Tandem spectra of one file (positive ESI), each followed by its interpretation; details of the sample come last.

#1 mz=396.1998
strong (>30%): 315.1570 [C19H23O4+ loss of CH7NO3] 333.1689 [C19H25O5+ loss of CH5NO2] 343.1527 [C20H23O5+ loss of 2 H2O + NH3] 361.1255 361.1632 [C20H25O6+ loss of H2O + NH3] 379.1308 379.1787
medium (5-30%): 227.1058 231.1370 [C15H19O2+] 245.1158 [C15H17O3+] 255.1366 [C17H19O2+] 259.1309 [C16H19O3+] 269.1171 [C17H17O3+] 269.1520 [C18H21O2+] 271.1669 [C18H23O2+] 283.1313 [C18H19O3+] 287.1271 [C17H19O4+] 297.1118 [C18H17O4+ loss of C2H13NO3] 297.1471 [C19H21O3+ loss of CH9NO4] 301.1068 [C17H17O5+ loss of C3H13NO2] 301.1412 [C18H21O4+ loss of C2H9NO3] 315.1201 [C18H19O5+ loss of C2H11NO2] 325.1438 333.1313 [C18H21O6+ loss of C2H9NO] 343.1152 343.1910 361.2016 396.2022 [C20H30NO7+ precursor]
Best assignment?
C20H30NO7+; most likely C20H26O7 as [M+NH4]+. No structure assigned. (p = 0.95). Retention 5.6 min.

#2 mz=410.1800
strong (>30%): 329.1365 [C19H21O5+ loss of CH7NO3] 347.1480 [C19H23O6+ loss of CH5NO2] 357.1310 [C20H21O6+ loss of 2 H2O + NH3] 357.1696 375.1421 [C20H23O7+ loss of H2O + NH3] 375.1805 393.1514 [C20H25O8+ loss of NH3]
medium (5-30%): 177.0899 [C11H13O2+] 215.1057 [C14H15O2+] 227.1056 [C15H15O2+] 229.1218 [C15H17O2+] 241.1215 [C16H17O2+] 243.1374 [C16H19O2+] 255.1365 [C17H19O2+] 269.1149 [C17H17O3+] 283.1317 [C18H19O3+] 285.1474 [C18H21O3+] 287.1261 [C17H19O4+] 297.1120 [C18H17O4+] 301.1415 [C18H21O4+] 311.1260 [C19H19O4+ loss of CH9NO4] 311.1621 315.1198 315.1572 [C19H23O4+ loss of CH5NO4] 329.1745 339.1565 347.1111 [C18H19O7+ loss of C2H9NO] 393.1920
Best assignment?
C20H28NO8+; most likely C20H24O8 as [M+NH4]+. No structure assigned. (p = 0.93). Retention 5.3 min.

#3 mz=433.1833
strong (>30%): 433.1854 [C23H29O8+ precursor]
medium (5-30%): 93.0698 [C7H9+] 109.0645 [C7H9O+] 119.0855 [C9H11+] 121.1006 [C9H13+] 123.0798 [C8H11O+] 135.0799 [C9H11O+] 145.1014 [C11H13+] 151.0752 [C9H11O2+] 157.1001 [C12H13+] 161.0950 [C11H13O+] 165.0905 [C10H13O2+] 173.0948 [C12H13O+] 177.0900 [C11H13O2+] 189.1263 [C13H17O+] 203.1053 [C13H15O2+] 243.1372 [C16H19O2+] 281.1525 [C19H21O2+] 323.1638 [C21H23O3+] 327.1211 [C19H19O5+] 327.1567 [C20H23O4+] 327.1920 341.1733 [C21H25O4+ loss of C2H4O4] 355.1525 [C21H23O5+ loss of C2H6O3] 369.1679 [C22H25O5+ loss of CH2O2 + H2O] 397.2024 415.1723 [C23H27O7+ loss of H2O] 415.2181
What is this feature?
C23H29O8+; most likely C23H28O8 as [M+H]+. No structure assigned. (p = 0.84). Retention 6.0 min.

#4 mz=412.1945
strong (>30%): 313.1412 [C19H21O4+ loss of CH9NO4] 331.1524 [C19H23O5+ loss of CH7NO3] 349.1635 [C19H25O6+ loss of CH5NO2] 359.1473 [C20H23O6+ loss of 2 H2O + NH3] 377.1193 377.1577 [C20H25O7+ loss of H2O + NH3] 395.1726
medium (5-30%): 135.0799 [C9H11O+] 151.0748 [C9H11O2+] 241.1206 243.1372 [C16H19O2+] 253.1206 [C17H17O2+] 257.1164 271.1320 [C17H19O3+] 285.1476 [C18H21O3+] 289.1059 289.1420 [C17H21O4+] 299.1261 [C18H19O4+] 303.1205 [C17H19O5+] 303.1568 [C18H23O4+] 317.1371 [C18H21O5+ loss of C2H9NO3] 331.1151 [C18H19O6+ loss of C2H11NO2] 335.1471 [C18H23O6+ loss of C2H7NO2] 341.1361 [C20H21O5+ loss of H9NO3] 341.1731 349.1255 [C18H21O7+ loss of C2H9NO] 359.1848 395.1219
What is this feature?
C20H30NO8+; most likely C20H26O8 as [M+NH4]+. No structure assigned. (p = 0.95). Retention 5.3 min.

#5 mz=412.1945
strong (>30%): 271.1326 [C17H19O3+] 313.1419 [C19H21O4+ loss of CH9NO4] 331.1526 [C19H23O5+ loss of CH7NO3] 349.1634 [C19H25O6+ loss of CH5NO2] 359.1474 [C20H23O6+ loss of 2 H2O + NH3] 377.1200 377.1581 [C20H25O7+ loss of H2O + NH3] 395.1297 395.1736
medium (5-30%): 173.0955 [C12H13O+] 199.1107 [C14H15O+] 201.0902 [C13H13O2+] 225.1269 [C16H17O+] 243.1008 243.1374 [C16H19O2+] 257.1161 275.1262 [C16H19O4+] 285.1478 [C18H21O3+] 299.1260 [C18H19O4+] 303.1577 [C18H23O4+] 317.1369 [C18H21O5+ loss of C2H9NO3] 331.1153 [C18H19O6+ loss of C2H11NO2] 335.1473 [C18H23O6+ loss of C2H7NO2] 341.1374 [C20H21O5+ loss of H9NO3] 349.1263 [C18H21O7+ loss of C2H9NO] 359.1100 359.1842 412.1937 [C20H30NO8+ precursor]
Annotation?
C20H30NO8+; most likely C20H26O8 as [M+NH4]+. No structure assigned. (p = 0.96). Retention 5.2 min.

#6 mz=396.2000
strong (>30%): 297.1457 315.1572 [C19H23O4+ loss of CH7NO3] 333.1307 [C18H21O6+ loss of C2H9NO] 333.1682 [C19H25O5+ loss of CH5NO2] 343.1527 [C20H23O5+ loss of 2 H2O + NH3] 361.1252 361.1632 [C20H25O6+ loss of H2O + NH3] 379.1288 379.1770
medium (5-30%): 209.0919 229.1215 [C15H17O2+] 241.1202 255.1366 [C17H19O2+] 259.1330 [C16H19O3+] 269.1519 [C18H21O2+] 273.1469 [C17H21O3+] 283.1317 [C18H19O3+] 287.1268 [C17H19O4+] 287.1617 [C18H23O3+] 301.1420 [C18H21O4+ loss of C2H9NO3] 315.1204 [C18H19O5+ loss of C2H11NO2] 319.1155 [C17H19O6+ loss of C3H11NO] 325.1414 [C20H21O4+ loss of H9NO3] 343.1161 343.1898 347.1475 [C19H23O6+ loss of CH7NO] 361.2015 396.2021 [C20H30NO7+ precursor]
Identity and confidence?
C20H30NO7+; most likely C20H26O7 as [M+NH4]+. No structure assigned. (p = 0.96). Retention 5.8 min.

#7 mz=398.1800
strong (>30%): 317.1364 [C18H21O5+ loss of CH7NO3] 335.1472 [C18H23O6+ loss of CH5NO2] 345.1354 345.1639 363.1421 [C19H23O7+ loss of H2O + NH3] 381.1532 [C19H25O8+ loss of NH3]
medium (5-30%): 161.0953 [C11H13O+] 177.0902 [C11H13O2+] 187.1111 [C13H15O+] 229.1212 [C15H17O2+] 243.1000 243.1364 [C16H19O2+] 257.1161 [C16H17O3+] 271.1317 [C17H19O3+] 275.1260 [C16H19O4+] 285.1473 [C18H21O3+] 289.1416 [C17H21O4+] 299.1258 [C18H19O4+ loss of CH9NO4] 299.1619 301.1403 303.1215 [C17H19O5+ loss of C2H9NO3] 317.1728 321.1309 [C17H21O6+ loss of C2H7NO2] 327.1573 349.1268 [C18H21O7+ loss of CH7NO] 363.1040 363.1801 381.1138
Which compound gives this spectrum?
C19H28NO8+; most likely C19H24O8 as [M+NH4]+. No structure assigned. (p = 0.96). Retention 5.2 min.

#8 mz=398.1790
strong (>30%): 257.1159 [C16H17O3+] 303.1215 [C17H19O5+ loss of C2H9NO3] 317.1367 [C18H21O5+ loss of CH7NO3] 317.1729 335.1472 [C18H23O6+ loss of CH5NO2] 345.1316 [C19H21O6+ loss of 2 H2O + NH3] 345.1693 363.1419 [C19H23O7+ loss of H2O + NH3] 363.1800 381.1521 [C19H25O8+ loss of NH3]
medium (5-30%): 119.0849 [C9H11+] 243.1007 243.1372 [C16H19O2+] 271.1313 [C17H19O3+] 273.1483 [C17H21O3+] 275.1258 [C16H19O4+] 285.1104 [C17H17O4+] 285.1454 289.1425 [C17H21O4+] 299.1262 [C18H19O4+ loss of CH9NO4] 299.1625 301.1418 [C18H21O4+ loss of CH7NO4] 303.1580 [C18H23O4+ loss of CH5NO4] 321.1315 [C17H21O6+ loss of C2H7NO2] 327.1583 335.1838 363.1048 398.1821 [C19H28NO8+ precursor]
Identity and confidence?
C19H28NO8+; most likely C19H24O8 as [M+NH4]+. No structure assigned. (p = 0.97). Retention 5.4 min.

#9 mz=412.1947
strong (>30%): 285.1472 [C18H21O3+] 289.1421 [C17H21O4+] 313.1418 [C19H21O4+ loss of CH9NO4] 317.1366 [C18H21O5+ loss of C2H9NO3] 331.1523 [C19H23O5+ loss of CH7NO3] 349.1628 [C19H25O6+ loss of CH5NO2] 359.1468 [C20H23O6+ loss of 2 H2O + NH3] 377.1190 377.1582 [C20H25O7+ loss of H2O + NH3] 377.1957 395.1711
medium (5-30%): 225.1272 [C16H17O+] 239.1060 243.1367 [C16H19O2+] 257.1153 271.1317 [C17H19O3+] 299.1270 [C18H19O4+] 303.1209 [C17H19O5+] 303.1571 [C18H23O4+] 313.1773 331.1153 [C18H19O6+ loss of C2H11NO2] 331.1872 335.1469 [C18H23O6+ loss of C2H7NO2] 341.1375 [C20H21O5+ loss of H9NO3] 349.1256 [C18H21O7+ loss of C2H9NO] 359.1852 363.1423 [C19H23O7+ loss of CH7NO] 395.1296
Which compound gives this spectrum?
C20H30NO8+; most likely C20H26O8 as [M+NH4]+. No structure assigned. (p = 0.97). Retention 5.8 min.

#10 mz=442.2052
strong (>30%): 343.1523 [C20H23O5+ loss of CH9NO4] 347.1478 [C19H23O6+ loss of C2H9NO3] 361.1628 [C20H25O6+ loss of CH7NO3] 379.1768 389.1558 407.1693 [C21H27O8+ loss of H2O + NH3]
medium (5-30%): 119.0852 [C9H11+] 161.0953 [C11H13O+] 173.0953 [C12H13O+] 177.0891 215.1055 [C14H15O2+] 257.1160 291.1223 [C16H19O5+] 301.1411 [C18H21O4+] 305.1363 [C17H21O5+] 315.1223 [C18H19O5+] 315.1584 [C19H23O4+] 319.1176 329.1374 [C19H21O5+] 333.1678 [C19H25O5+] 343.1882 361.1256 [C19H21O7+ loss of C2H11NO2] 361.1997 371.1450 379.1350 389.1958 401.1538 425.1789 [C21H29O9+ loss of NH3]
What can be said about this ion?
C21H32NO9+; most likely C21H28O9 as [M+NH4]+. No structure assigned. (p = 0.94). Retention 5.8 min.

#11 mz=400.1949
strong (>30%): 259.1321 [C16H19O3+] 301.1409 [C18H21O4+ loss of CH9NO4] 305.1370 [C17H21O5+ loss of C2H9NO3] 319.1159 [C17H19O6+ loss of C2H11NO2] 319.1531 [C18H23O5+ loss of CH7NO3] 337.1626 [C18H25O6+ loss of CH5NO2] 347.1476 [C19H23O6+ loss of 2 H2O + NH3] 365.1201 365.1580 [C19H25O7+ loss of H2O + NH3] 383.1684 [C19H27O8+ loss of NH3]
medium (5-30%): 117.0904 [C6H13O2+] 161.0955 [C11H13O+] 213.1261 [C15H17O+] 241.1212 [C16H17O2+] 245.1156 249.1115 [C14H17O4+] 255.1367 [C17H19O2+] 273.1469 [C17H21O3+] 277.1421 [C16H21O4+] 287.1256 [C17H19O4+] 291.1212 [C16H19O5+] 291.1573 [C17H23O4+] 329.1363 [C19H21O5+ loss of H9NO3] 337.1260 [C17H21O7+ loss of C2H9NO] 347.1089 347.1848 351.1421 [C18H23O7+ loss of CH7NO] 383.1293
Best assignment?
C19H30NO8+; most likely C19H26O8 as [M+NH4]+. No structure assigned. (p = 0.96). Retention 5.2 min.

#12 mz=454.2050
strong (>30%): 355.1523 [C21H23O5+ loss of CH9NO4] 373.1635 [C21H25O6+ loss of CH7NO3] 383.1465 [C22H23O6+ loss of H9NO3] 391.1752 [C21H27O7+ loss of CH5NO2] 401.1530 401.1956 419.1674 [C22H27O8+ loss of H2O + NH3] 437.1822
medium (5-30%): 177.0900 [C11H13O2+] 201.0898 [C13H13O2+] 215.1051 [C14H15O2+] 257.1517 [C17H21O2+] 267.1366 271.1327 [C17H19O3+] 295.1295 299.1256 313.1423 [C19H21O4+] 327.1573 [C20H23O4+] 331.1179 331.1526 [C19H23O5+] 345.1318 [C19H21O6+] 345.1693 [C20H25O5+] 355.1895 359.1458 [C20H23O6+ loss of C2H9NO3] 373.2007 383.1867 419.2011 454.2045 [C22H32NO9+ precursor]
Annotation?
C22H32NO9+; most likely C22H28O9 as [M+NH4]+. No structure assigned. (p = 0.92). Retention 5.6 min.

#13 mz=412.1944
strong (>30%): 313.1411 [C19H21O4+ loss of CH9NO4] 331.1523 [C19H23O5+ loss of CH7NO3] 349.1632 [C19H25O6+ loss of CH5NO2] 359.1479 [C20H23O6+ loss of 2 H2O + NH3] 377.1576 [C20H25O7+ loss of H2O + NH3] 395.1701 [C20H27O8+ loss of NH3]
medium (5-30%): 173.0955 [C12H13O+] 215.1062 [C14H15O2+] 271.1322 [C17H19O3+] 285.1473 [C18H21O3+] 287.1626 [C18H23O3+] 289.1415 [C17H21O4+] 299.1264 [C18H19O4+] 299.1643 [C19H23O3+] 303.1574 [C18H23O4+] 317.1004 [C17H17O6+ loss of C3H13NO2] 317.1368 [C18H21O5+ loss of C2H9NO3] 331.1157 [C18H19O6+ loss of C2H11NO2] 331.1902 335.1490 [C18H23O6+ loss of C2H7NO2] 341.1358 [C20H21O5+ loss of H9NO3] 349.1256 [C18H21O7+ loss of C2H9NO] 359.1089 359.1892 363.1423 [C19H23O7+ loss of CH7NO] 377.1193 377.1958 395.1285
Which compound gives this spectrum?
C20H30NO8+; most likely C20H26O8 as [M+NH4]+. No structure assigned. (p = 0.95). Retention 5.5 min.

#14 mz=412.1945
strong (>30%): 285.1469 [C18H21O3+] 313.1418 [C19H21O4+ loss of CH9NO4] 317.1367 [C18H21O5+ loss of C2H9NO3] 331.1525 [C19H23O5+ loss of CH7NO3] 349.1635 [C19H25O6+ loss of CH5NO2] 359.1471 [C20H23O6+ loss of 2 H2O + NH3] 377.1577 [C20H25O7+ loss of H2O + NH3] 395.1709
medium (5-30%): 103.0388 [C4H7O3+] 199.1107 [C14H15O+] 229.1230 257.1156 271.1322 [C17H19O3+] 285.1136 287.1617 [C18H23O3+] 289.1419 [C17H21O4+] 299.1264 [C18H19O4+] 303.1218 [C17H19O5+] 303.1576 [C18H23O4+] 313.1780 331.1888 335.1474 [C18H23O6+ loss of C2H7NO2] 341.1370 [C20H21O5+ loss of H9NO3] 349.1271 [C18H21O7+ loss of C2H9NO] 359.1851 363.1427 [C19H23O7+ loss of CH7NO] 377.1195 377.1964
Identity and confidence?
C20H30NO8+; most likely C20H26O8 as [M+NH4]+. No structure assigned. (p = 0.97). Retention 5.9 min.

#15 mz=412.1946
strong (>30%): 313.1415 [C19H21O4+ loss of CH9NO4] 317.1367 [C18H21O5+ loss of C2H9NO3] 331.1523 [C19H23O5+ loss of CH7NO3] 349.1628 [C19H25O6+ loss of CH5NO2] 359.1473 [C20H23O6+ loss of 2 H2O + NH3] 377.1578 [C20H25O7+ loss of H2O + NH3] 395.1707
medium (5-30%): 135.0800 [C9H11O+] 201.0902 [C13H13O2+] 243.1369 [C16H19O2+] 253.1198 257.1163 261.1472 [C16H21O3+] 271.1316 [C17H19O3+] 285.1471 [C18H21O3+] 289.1407 299.1264 [C18H19O4+] 303.1575 [C18H23O4+] 331.1155 [C18H19O6+ loss of C2H11NO2] 331.1894 335.1469 [C18H23O6+ loss of C2H7NO2] 341.1374 [C20H21O5+ loss of H9NO3] 349.1257 [C18H21O7+ loss of C2H9NO] 359.1851 363.1422 [C19H23O7+ loss of CH7NO] 377.1187 377.1961 395.1284
What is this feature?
C20H30NO8+; most likely C20H26O8 as [M+NH4]+. No structure assigned. (p = 0.95). Retention 5.6 min.

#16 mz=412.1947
strong (>30%): 313.1420 [C19H21O4+ loss of CH9NO4] 331.1522 [C19H23O5+ loss of CH7NO3] 349.1636 [C19H25O6+ loss of CH5NO2] 359.1473 [C20H23O6+ loss of 2 H2O + NH3] 359.1850 377.1575 [C20H25O7+ loss of H2O + NH3] 377.1960 395.1691 [C20H27O8+ loss of NH3]
medium (5-30%): 103.0385 [C4H7O3+] 229.1213 [C15H17O2+] 257.1152 271.1303 285.1469 [C18H21O3+] 289.1415 [C17H21O4+] 299.1258 [C18H19O4+] 303.1217 [C17H19O5+] 303.1571 [C18H23O4+] 313.1771 317.1359 [C18H21O5+ loss of C2H9NO3] 317.1727 [C19H25O4+ loss of CH5NO4] 319.2099 331.1904 335.1497 341.1738 345.1338 349.1978 363.1432 [C19H23O7+ loss of CH7NO] 377.1200
Which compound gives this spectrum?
C20H30NO8+; most likely C20H26O8 as [M+NH4]+. No structure assigned. (p = 0.95). Retention 6.0 min.

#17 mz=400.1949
strong (>30%): 301.1418 [C18H21O4+ loss of CH9NO4] 305.1364 [C17H21O5+ loss of C2H9NO3] 319.1525 [C18H23O5+ loss of CH7NO3] 337.1626 [C18H25O6+ loss of CH5NO2] 347.1476 [C19H23O6+ loss of 2 H2O + NH3] 365.1202 365.1583 [C19H25O7+ loss of H2O + NH3] 383.1713
medium (5-30%): 187.1114 [C13H15O+] 189.0901 [C12H13O2+] 203.1062 [C13H15O2+] 215.1059 [C14H15O2+] 245.1161 257.1526 [C17H21O2+] 259.1323 [C16H19O3+] 263.1261 [C15H19O4+] 273.1109 [C16H17O4+] 273.1471 [C17H21O3+] 277.1057 287.1259 [C17H19O4+] 291.1211 [C16H19O5+] 291.1575 [C17H23O4+] 319.1180 319.1873 337.1252 [C17H21O7+ loss of C2H9NO] 347.1848 351.1430 [C18H23O7+ loss of CH7NO] 383.1300
Annotation?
C19H30NO8+; most likely C19H26O8 as [M+NH4]+. No structure assigned. (p = 0.95). Retention 5.5 min.

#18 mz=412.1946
strong (>30%): 331.1525 [C19H23O5+ loss of CH7NO3] 349.1634 [C19H25O6+ loss of CH5NO2] 359.1471 [C20H23O6+ loss of 2 H2O + NH3] 377.1581 [C20H25O7+ loss of H2O + NH3] 395.1715
medium (5-30%): 215.1063 [C14H15O2+] 229.1210 [C15H17O2+] 243.1370 [C16H19O2+] 253.1220 [C17H17O2+] 271.1313 [C17H19O3+] 285.1463 [C18H21O3+] 295.1323 [C19H19O3+] 299.1257 [C18H19O4+] 303.1209 [C17H19O5+] 303.1576 [C18H23O4+] 313.1413 [C19H21O4+ loss of CH9NO4] 317.1372 [C18H21O5+ loss of C2H9NO3] 331.1153 [C18H19O6+ loss of C2H11NO2] 335.1488 [C18H23O6+ loss of C2H7NO2] 341.1376 [C20H21O5+ loss of H9NO3] 349.1260 [C18H21O7+ loss of C2H9NO] 359.1092 359.1847 363.1416 [C19H23O7+ loss of CH7NO] 377.1194 377.1956 395.1295 412.1977 [C20H30NO8+ precursor]
Annotation?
C20H30NO8+; most likely C20H26O8 as [M+NH4]+. No structure assigned. (p = 0.97). Retention 5.4 min.

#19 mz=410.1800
strong (>30%): 311.1624 329.1365 [C19H21O5+ loss of CH7NO3] 329.1736 347.1481 [C19H23O6+ loss of CH5NO2] 357.1332 [C20H21O6+ loss of 2 H2O + NH3] 357.1682 375.1414 [C20H23O7+ loss of H2O + NH3] 375.1802 393.1504 393.1926
medium (5-30%): 241.1218 [C16H17O2+] 255.1363 [C17H19O2+] 269.1170 [C17H17O3+] 273.1093 283.1310 [C18H19O3+] 283.1668 [C19H23O2+] 285.1481 [C18H21O3+] 287.1271 [C17H19O4+] 287.1625 [C18H23O3+] 301.1068 [C17H17O5+] 301.1416 [C18H21O4+] 311.1254 [C19H19O4+ loss of CH9NO4] 313.1409 [C19H21O4+ loss of CH7NO4] 315.1206 [C18H19O5+ loss of C2H9NO3] 315.1569 [C19H23O4+ loss of CH5NO4] 339.1577 347.1112 [C18H19O7+ loss of C2H9NO] 375.1024
Identity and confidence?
C20H28NO8+; most likely C20H24O8 as [M+NH4]+. No structure assigned. (p = 0.93). Retention 5.5 min.

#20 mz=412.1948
strong (>30%): 285.1473 [C18H21O3+] 287.1628 [C18H23O3+] 289.1422 [C17H21O4+] 299.1267 [C18H19O4+] 331.1532 [C19H23O5+ loss of CH7NO3] 349.1639 [C19H25O6+ loss of CH5NO2] 359.1465 [C20H23O6+ loss of 2 H2O + NH3] 377.1563 [C20H25O7+ loss of H2O + NH3] 377.2017 395.1681 [C20H27O8+ loss of NH3]
medium (5-30%): 103.0387 [C4H7O3+] 229.1214 [C15H17O2+] 271.1318 [C17H19O3+] 273.1461 [C17H21O3+] 275.1261 [C16H19O4+] 299.1588 303.1569 [C18H23O4+] 313.1416 [C19H21O4+ loss of CH9NO4] 313.1780 317.1369 [C18H21O5+ loss of C2H9NO3] 317.1699 331.1886 335.1466 [C18H23O6+ loss of C2H7NO2] 341.1729 345.1334 [C19H21O6+ loss of CH9NO2] 349.1268 [C18H21O7+ loss of C2H9NO] 359.1842 377.1192
What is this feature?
C20H30NO8+; most likely C20H26O8 as [M+NH4]+. No structure assigned. (p = 0.95). Retention 6.2 min.

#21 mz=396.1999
strong (>30%): 255.1363 [C17H19O2+] 283.1316 [C18H19O3+] 301.1414 [C18H21O4+ loss of C2H9NO3] 315.1573 [C19H23O4+ loss of CH7NO3] 333.1682 [C19H25O5+ loss of CH5NO2] 343.1530 [C20H23O5+ loss of 2 H2O + NH3] 361.1252 361.1632 [C20H25O6+ loss of H2O + NH3] 379.1735 [C20H27O7+ loss of NH3]
medium (5-30%): 135.0797 [C9H11O+] 215.1059 [C14H15O2+] 227.1056 241.1206 269.1523 [C18H21O2+] 273.1108 273.1476 [C17H21O3+] 287.1267 [C17H19O4+] 287.1636 [C18H23O3+] 297.1475 [C19H21O3+ loss of CH9NO4] 315.1216 [C18H19O5+ loss of C2H11NO2] 319.1522 [C18H23O5+ loss of C2H7NO2] 325.1775 333.1312 [C18H21O6+ loss of C2H9NO] 343.1893 347.1468 [C19H23O6+ loss of CH7NO] 361.2011 379.1348 396.2031 [C20H30NO7+ precursor]
What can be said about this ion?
C20H30NO7+; most likely C20H26O7 as [M+NH4]+. No structure assigned. (p = 0.98). Retention 6.0 min.

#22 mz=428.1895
strong (>30%): 103.0387 [C4H7O3+] 287.1258 [C17H19O4+] 301.1416 [C18H21O4+] 329.1361 [C19H21O5+ loss of CH9NO4] 333.1316 [C18H21O6+ loss of C2H9NO3] 347.1474 [C19H23O6+ loss of CH7NO3] 365.1582 [C19H25O7+ loss of CH5NO2] 375.1396 375.1851 393.1527 [C20H25O8+ loss of H2O + NH3] 411.1654
medium (5-30%): 241.1206 243.1362 [C16H19O2+] 245.1163 [C15H17O3+] 269.1162 [C17H17O3+] 273.1108 273.1469 [C17H21O3+] 305.1363 [C17H21O5+] 315.1198 315.1567 [C19H23O4+] 319.1524 [C18H23O5+] 329.1728 347.1843 351.1430 [C18H23O7+ loss of C2H7NO2] 357.1316 [C20H21O6+ loss of H9NO3] 361.1267 [C19H21O7+ loss of CH9NO2] 365.1203 [C18H21O8+ loss of C2H9NO] 393.1917
Which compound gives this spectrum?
C20H30NO9+; most likely C20H26O9 as [M+NH4]+. No structure assigned. (p = 0.97). Retention 5.2 min.

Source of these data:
Source given for the study: environmental samples
Instrument: Q Exactive
Preparation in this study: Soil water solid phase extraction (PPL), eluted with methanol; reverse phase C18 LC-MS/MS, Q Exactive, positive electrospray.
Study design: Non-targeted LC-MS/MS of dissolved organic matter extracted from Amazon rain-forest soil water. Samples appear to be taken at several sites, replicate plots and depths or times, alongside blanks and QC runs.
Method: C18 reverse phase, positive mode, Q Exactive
Extract: solid phase extraction (PPL), methanol
Setting: Amazon rain-forest soil
Material: soil dissolved organic matter
Project: Soil DOM
Keywords: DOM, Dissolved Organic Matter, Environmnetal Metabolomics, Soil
